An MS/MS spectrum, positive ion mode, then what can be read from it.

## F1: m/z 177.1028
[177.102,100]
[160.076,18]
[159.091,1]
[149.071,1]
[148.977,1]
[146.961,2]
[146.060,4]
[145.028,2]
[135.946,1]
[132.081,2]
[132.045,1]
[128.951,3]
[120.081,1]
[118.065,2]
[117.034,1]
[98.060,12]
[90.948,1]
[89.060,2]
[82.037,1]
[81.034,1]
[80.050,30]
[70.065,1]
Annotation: [M+H]+ of C10H12N2O. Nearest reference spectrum cotinine, CN1C(=O)CCC1c1cccnc1; the fit is partial, so an isomer is as likely. tR 0.6 min.
Assigned peaks: 70.065: C4H8N+ | 80.050: C5H6N+ loss of C5H7NO | 98.060: C5H8NO+ loss of C5H5N | 118.065: C8H8N+ loss of C2H5NO | 120.081: C8H10N+ loss of C2H3NO | 146.060: C9H8NO+ loss of CH5N | 149.071: C8H9N2O+ loss of C2H4 | 177.102: precursor

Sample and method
Organisms in the study include: Homo sapiens, Solanum lycopersicum
Acquired on: Q Exactive
Study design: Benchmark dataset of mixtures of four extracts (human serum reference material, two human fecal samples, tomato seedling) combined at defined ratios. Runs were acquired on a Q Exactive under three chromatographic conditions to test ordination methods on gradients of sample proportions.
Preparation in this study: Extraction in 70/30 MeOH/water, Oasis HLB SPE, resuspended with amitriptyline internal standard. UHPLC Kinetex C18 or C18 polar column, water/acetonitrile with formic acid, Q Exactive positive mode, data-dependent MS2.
Group: mixture percent fecal 1_fecal 2_tomato_serum: 20_40_20_20
Method: C18-RTshift chromatography, positive mode, Q Exactive
Material: mixture of extracts
Extract: 70/30 methanol/water, SPE
Title: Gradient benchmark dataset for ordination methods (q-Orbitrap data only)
